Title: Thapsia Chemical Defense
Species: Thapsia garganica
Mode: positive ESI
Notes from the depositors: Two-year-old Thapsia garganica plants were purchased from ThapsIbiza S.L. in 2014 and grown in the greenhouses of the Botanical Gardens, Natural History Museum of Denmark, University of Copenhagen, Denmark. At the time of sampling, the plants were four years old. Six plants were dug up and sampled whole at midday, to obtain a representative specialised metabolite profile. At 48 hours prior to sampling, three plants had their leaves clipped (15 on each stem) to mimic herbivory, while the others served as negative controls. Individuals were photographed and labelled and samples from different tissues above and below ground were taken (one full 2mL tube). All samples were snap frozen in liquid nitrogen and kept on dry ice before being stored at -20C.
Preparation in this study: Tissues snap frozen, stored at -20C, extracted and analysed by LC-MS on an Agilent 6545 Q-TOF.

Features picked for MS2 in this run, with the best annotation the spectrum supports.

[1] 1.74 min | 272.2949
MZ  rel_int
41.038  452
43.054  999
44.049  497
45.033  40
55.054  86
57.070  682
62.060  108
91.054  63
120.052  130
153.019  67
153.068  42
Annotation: Ion C17H38NO+, likely [M+H]+ of C17H37NO; structure open.
Possible structures for C17H37NO [M+H]+ (probability): CCCCCCCCCCCCCC(C)NCCO (in silico): 0.10; none of these: 0.90
Assigned peaks: 41.038 = C3H5+; 43.054 = C3H7+; 44.049 = C2H6N+; 45.033 = C2H5O+; 55.054 = C4H7+; 57.070 = C4H9+; 62.060 = C2H8NO+

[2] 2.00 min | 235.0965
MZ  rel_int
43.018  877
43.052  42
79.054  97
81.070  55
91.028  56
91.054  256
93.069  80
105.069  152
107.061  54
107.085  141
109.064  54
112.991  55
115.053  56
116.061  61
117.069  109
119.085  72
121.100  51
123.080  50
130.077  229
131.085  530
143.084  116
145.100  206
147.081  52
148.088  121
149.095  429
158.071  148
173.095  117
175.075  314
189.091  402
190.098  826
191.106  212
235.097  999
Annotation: Composition C13H15O4+; not identified further.
Assigned peaks: 43.018 = C2H3O+; 79.054 = C6H7+; 81.070 = C6H9+; 91.054 = C7H7+; 93.069 = C7H9+; 105.069 = C8H9+; 107.085 = C8H11+; 109.064 = C7H9O+; 115.053 = C9H7+; 117.069 = C9H9+; 119.085 = C9H11+; 121.100 = C9H13+; 123.080 = C8H11O+; 130.077 = C10H10+•; 131.085 = C10H11+; 145.100 = C11H13+; 147.081 = C10H11O+; 148.088 = C10H12O+•; 149.095 = C10H13O+; 158.071 = C11H10O+•; 173.095 = C12H13O+; 175.075 = C11H11O2+; 189.091 = C12H13O2+; 190.098 = C12H14O2+•; 191.106 = C12H15O2+; 235.097 = precursor

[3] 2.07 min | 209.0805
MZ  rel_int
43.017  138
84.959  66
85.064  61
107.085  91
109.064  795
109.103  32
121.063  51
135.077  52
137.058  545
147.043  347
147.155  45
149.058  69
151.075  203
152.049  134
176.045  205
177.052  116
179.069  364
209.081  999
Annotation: Composition C11H13O4+; not identified further.
Assigned peaks: 43.017 = C2H3O+; 85.064 = C5H9O+; 107.085 = C8H11+; 109.064 = C7H9O+; 137.058 = C8H9O2+; 147.043 = C9H7O2+; 151.075 = C9H11O2+; 176.045 = C10H8O3+•; 179.069 = C10H11O3+; 209.081 = precursor

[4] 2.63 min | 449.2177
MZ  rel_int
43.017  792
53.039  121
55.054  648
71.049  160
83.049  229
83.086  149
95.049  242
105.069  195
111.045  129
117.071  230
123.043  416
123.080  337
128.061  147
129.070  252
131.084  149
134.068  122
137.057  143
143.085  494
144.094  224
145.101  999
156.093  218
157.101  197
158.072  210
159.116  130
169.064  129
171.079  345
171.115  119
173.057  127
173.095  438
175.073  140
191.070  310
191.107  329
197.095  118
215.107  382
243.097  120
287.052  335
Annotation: Ion C24H33O8+, likely [M+H]+ of C24H32O8; structure open.
Assigned peaks: 43.017 = C2H3O+; 53.039 = C4H5+; 55.054 = C4H7+; 71.049 = C4H7O+; 83.049 = C5H7O+; 83.086 = C6H11+; 95.049 = C6H7O+; 105.069 = C8H9+; 111.045 = C6H7O2+; 123.043 = C7H7O2+; 123.080 = C8H11O+; 128.061 = C10H8+•; 129.070 = C10H9+; 143.085 = C11H11+; 144.094 = C11H12+•; 145.101 = C11H13+; 156.093 = C12H12+•; 157.101 = C12H13+; 158.072 = C11H10O+•; 159.116 = C12H15+; 169.064 = C12H9O+; 171.079 = C12H11O+; 173.095 = C12H13O+; 191.070 = C11H11O3+; 191.107 = C12H15O2+; 197.095 = C14H13O+; 215.107 = C14H15O2+

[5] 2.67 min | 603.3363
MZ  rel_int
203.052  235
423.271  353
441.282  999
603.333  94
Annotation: Ion C28H52NaO12+, likely [M+Na]+ of C28H52O12; structure open.
Assigned peaks: 203.052 = C6H12NaO6+; 423.271 = C22H40NaO6+; 603.333 = precursor

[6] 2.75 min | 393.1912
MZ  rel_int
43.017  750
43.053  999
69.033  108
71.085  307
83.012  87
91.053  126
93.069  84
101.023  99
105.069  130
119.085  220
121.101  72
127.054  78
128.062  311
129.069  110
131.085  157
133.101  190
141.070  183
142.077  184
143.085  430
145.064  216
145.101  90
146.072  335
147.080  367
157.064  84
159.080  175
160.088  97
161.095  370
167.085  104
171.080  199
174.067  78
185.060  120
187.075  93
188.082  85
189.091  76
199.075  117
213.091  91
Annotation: Ion C21H29O7+, likely [M+H]+ of C21H28O7; structure open.
Assigned peaks: 43.017 = C2H3O+; 43.053 = C3H7+; 69.033 = C4H5O+; 71.085 = C5H11+; 83.012 = C4H3O2+; 91.053 = C7H7+; 93.069 = C7H9+; 101.023 = C4H5O3+; 105.069 = C8H9+; 119.085 = C9H11+; 121.101 = C9H13+; 127.054 = C10H7+; 128.062 = C10H8+•; 129.069 = C10H9+; 131.085 = C10H11+; 133.101 = C10H13+; 141.070 = C11H9+; 142.077 = C11H10+•; 143.085 = C11H11+; 145.064 = C10H9O+; 145.101 = C11H13+; 146.072 = C10H10O+•; 147.080 = C10H11O+; 157.064 = C11H9O+; 159.080 = C11H11O+; 161.095 = C11H13O+; 167.085 = C13H11+; 171.080 = C12H11O+; 185.060 = C12H9O2+; 187.075 = C12H11O2+; 189.091 = C12H13O2+; 199.075 = C13H11O2+; 213.091 = C14H13O2+

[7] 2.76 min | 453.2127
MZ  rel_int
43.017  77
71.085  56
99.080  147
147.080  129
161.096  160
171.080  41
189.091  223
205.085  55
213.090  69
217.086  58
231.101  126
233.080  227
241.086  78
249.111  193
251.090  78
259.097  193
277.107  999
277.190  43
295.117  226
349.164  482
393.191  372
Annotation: Ion C23H33O9+, likely [M+H]+ of C23H32O9; structure open.
Assigned peaks: 43.017 = C2H3O+; 71.085 = C5H11+; 99.080 = C6H11O+; 147.080 = C10H11O+; 161.096 = C11H13O+; 171.080 = C12H11O+; 189.091 = C12H13O2+; 205.085 = C12H13O3+; 213.090 = C14H13O2+; 217.086 = C13H13O3+; 231.101 = C14H15O3+; 233.080 = C13H13O4+; 241.086 = C15H13O3+; 249.111 = C14H17O4+; 251.090 = C13H15O5+; 259.097 = C15H15O4+; 277.107 = C15H17O5+; 295.117 = C15H19O6+; 349.164 = C19H25O6+; 393.191 = C21H29O7+

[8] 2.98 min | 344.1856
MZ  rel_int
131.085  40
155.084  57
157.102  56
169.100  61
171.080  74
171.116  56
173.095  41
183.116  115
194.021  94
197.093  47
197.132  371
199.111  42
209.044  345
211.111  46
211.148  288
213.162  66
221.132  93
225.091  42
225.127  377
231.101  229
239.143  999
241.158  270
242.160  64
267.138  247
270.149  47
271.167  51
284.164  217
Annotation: Composition C20H26NO4+; not identified further.
Assigned peaks: 131.085 = C10H11+; 155.084 = C12H11+; 157.102 = C12H13+; 169.100 = C13H13+; 171.080 = C12H11O+; 171.116 = C13H15+; 173.095 = C12H13O+; 183.116 = C14H15+; 197.132 = C15H17+; 199.111 = C14H15O+; 211.111 = C15H15O+; 211.148 = C16H19+; 213.162 = C16H21+; 221.132 = C17H17+; 225.091 = C15H13O2+; 225.127 = C16H17O+; 231.101 = C14H15O3+; 239.143 = C17H19O+; 241.158 = C17H21O+; 267.138 = C18H19O2+; 270.149 = C17H20NO2+; 271.167 = C18H23O2+; 284.164 = C18H22NO2+

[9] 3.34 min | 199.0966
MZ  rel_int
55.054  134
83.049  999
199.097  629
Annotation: Composition C10H15O4+; not identified further.
Assigned peaks: 55.054 = C4H7+; 83.049 = C5H7O+; 199.097 = precursor

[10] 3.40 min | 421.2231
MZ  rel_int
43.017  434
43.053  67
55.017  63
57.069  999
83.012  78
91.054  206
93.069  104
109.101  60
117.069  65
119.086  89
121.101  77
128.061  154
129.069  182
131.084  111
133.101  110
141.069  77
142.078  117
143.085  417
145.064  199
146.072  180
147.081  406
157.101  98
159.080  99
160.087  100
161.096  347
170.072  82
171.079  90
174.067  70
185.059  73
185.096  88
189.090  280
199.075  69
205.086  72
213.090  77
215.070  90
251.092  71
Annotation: Ion C23H33O7+, likely [M+H]+ of C23H32O7; structure open.
Assigned peaks: 43.017 = C2H3O+; 43.053 = C3H7+; 55.017 = C3H3O+; 57.069 = C4H9+; 83.012 = C4H3O2+; 91.054 = C7H7+; 93.069 = C7H9+; 109.101 = C8H13+; 117.069 = C9H9+; 119.086 = C9H11+; 121.101 = C9H13+; 128.061 = C10H8+•; 129.069 = C10H9+; 131.084 = C10H11+; 133.101 = C10H13+; 141.069 = C11H9+; 142.078 = C11H10+•; 143.085 = C11H11+; 145.064 = C10H9O+; 146.072 = C10H10O+•; 147.081 = C10H11O+; 157.101 = C12H13+; 159.080 = C11H11O+; 160.087 = C11H12O+•; 161.096 = C11H13O+; 171.079 = C12H11O+; 185.059 = C12H9O2+; 185.096 = C13H13O+; 189.090 = C12H13O2+; 199.075 = C13H11O2+; 205.086 = C12H13O3+; 213.090 = C14H13O2+; 215.070 = C13H11O3+; 251.092 = C13H15O5+

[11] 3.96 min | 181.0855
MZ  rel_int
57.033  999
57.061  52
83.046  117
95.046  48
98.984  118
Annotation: Ion C10H13O3+, likely [M+H]+ of C10H12O3; structure open.
Possible structures for C10H12O3 [M+H]+ (probability): 2-Phenyl-1,3-dioxan-5-ol, OC1COC(c2ccccc2)OC1: 0.37; CCC(=O)c1ccc(O)c(OC)c1: 0.25; 2-Phenyl-1,3-dioxolane-4-methanol, OCC1COC(c2ccccc2)O1: 0.16; none of these: 0.22
Assigned peaks: 57.033 = C3H5O+

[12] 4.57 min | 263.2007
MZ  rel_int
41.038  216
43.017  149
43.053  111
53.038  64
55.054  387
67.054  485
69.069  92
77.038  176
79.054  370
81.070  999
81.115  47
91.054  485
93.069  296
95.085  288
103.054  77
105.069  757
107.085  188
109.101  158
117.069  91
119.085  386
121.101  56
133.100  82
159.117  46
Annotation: Composition C17H27O2+; not identified further.
Assigned peaks: 41.038 = C3H5+; 43.017 = C2H3O+; 43.053 = C3H7+; 53.038 = C4H5+; 55.054 = C4H7+; 67.054 = C5H7+; 69.069 = C5H9+; 77.038 = C6H5+; 79.054 = C6H7+; 81.070 = C6H9+; 91.054 = C7H7+; 93.069 = C7H9+; 95.085 = C7H11+; 103.054 = C8H7+; 105.069 = C8H9+; 107.085 = C8H11+; 109.101 = C8H13+; 117.069 = C9H9+; 119.085 = C9H11+; 121.101 = C9H13+; 133.100 = C10H13+; 159.117 = C12H15+

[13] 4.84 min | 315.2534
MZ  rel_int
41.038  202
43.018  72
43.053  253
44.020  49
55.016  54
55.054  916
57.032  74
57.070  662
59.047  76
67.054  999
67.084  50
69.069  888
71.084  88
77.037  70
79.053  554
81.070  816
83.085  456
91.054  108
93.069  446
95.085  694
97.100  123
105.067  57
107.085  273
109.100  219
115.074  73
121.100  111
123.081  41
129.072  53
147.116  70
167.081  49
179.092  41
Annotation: Ion C18H35O4+, likely [M+H]+ of C18H34O4; structure open. Likely class: Fatty Acyls.
Assigned peaks: 41.038 = C3H5+; 43.018 = C2H3O+; 43.053 = C3H7+; 55.054 = C4H7+; 57.070 = C4H9+; 67.054 = C5H7+; 69.069 = C5H9+; 71.084 = C5H11+; 77.037 = C6H5+; 79.053 = C6H7+; 81.070 = C6H9+; 83.085 = C6H11+; 91.054 = C7H7+; 93.069 = C7H9+; 95.085 = C7H11+; 97.100 = C7H13+; 107.085 = C8H11+; 109.100 = C8H13+; 115.074 = C6H11O2+; 121.100 = C9H13+; 123.081 = C8H11O+; 147.116 = C11H15+

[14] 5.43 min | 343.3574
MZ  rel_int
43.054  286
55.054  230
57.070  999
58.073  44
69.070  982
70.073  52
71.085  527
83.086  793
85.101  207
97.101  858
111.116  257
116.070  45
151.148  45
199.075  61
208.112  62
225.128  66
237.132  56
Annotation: Ion C22H47O2+, likely [M+H]+ of C22H46O2; structure open.
Possible structures for C22H46O2 [M+H]+ (probability): 1,22-Docosanediol, OCCCCCCCCCCCCCCCCCCCCCCO: 0.06; docosane-1,13-diol, CCCCCCCCCC(O)CCCCCCCCCCCCO: 0.05; CC(O)CCCCCCCCCCCCCCCCCCCCO (in silico): 0.03; CCCCCCCCCCC(O)CCCCCCCCCCCO (in silico): 0.03; none of these: 0.83
Assigned peaks: 43.054 = C3H7+; 55.054 = C4H7+; 57.070 = C4H9+; 69.070 = C5H9+; 71.085 = C5H11+; 83.086 = C6H11+; 85.101 = C6H13+; 97.101 = C7H13+; 111.116 = C8H15+; 151.148 = C11H19+

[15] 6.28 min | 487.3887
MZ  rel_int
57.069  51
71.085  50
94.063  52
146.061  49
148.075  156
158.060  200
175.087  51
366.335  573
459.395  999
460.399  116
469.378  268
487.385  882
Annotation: Ion C30H51N2O3+, likely [M+H]+ of C30H50N2O3; structure open.
Possible structures for C30H50N2O3 [M+H]+ (probability): CCCCCCCCCCCCCCCCCCCC(=O)NCCc1c[nH]c2ccc(O)c(O)c12 (in silico): 0.07; CCCCCCCCCCCCCCCCCCCC(=O)NCCc1c[nH]c2cc(O)c(O)cc12 (in silico): 0.04; none of these: 0.89
Assigned peaks: 57.069 = C4H9+; 71.085 = C5H11+; 146.061 = C9H8NO+; 148.075 = C9H10NO+; 158.060 = C10H8NO+; 175.087 = C10H11N2O+; 366.335 = C23H44NO2+; 459.395 = C29H51N2O2+; 469.378 = C30H49N2O2+; 487.385 = precursor

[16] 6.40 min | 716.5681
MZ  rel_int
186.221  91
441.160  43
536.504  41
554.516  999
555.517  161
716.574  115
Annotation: [M+H-H2O]+ of HexCer 34:0;O4, C40H79NO10.
Assigned peaks: 186.221 = C12H28N+; 536.504 = C34H66NO3+; 554.516 = C34H68NO4+; 716.574 = precursor

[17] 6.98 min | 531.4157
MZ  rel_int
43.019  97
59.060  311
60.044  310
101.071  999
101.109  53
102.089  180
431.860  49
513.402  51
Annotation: Formula C32H54N2O4 ([M+H]+), rings plus double bonds: 7. No structure assigned.
Assigned peaks: 43.019 = C2H3O+; 59.060 = C2H7N2+; 60.044 = C2H6NO+; 101.071 = C4H9N2O+; 513.402 = C32H53N2O3+
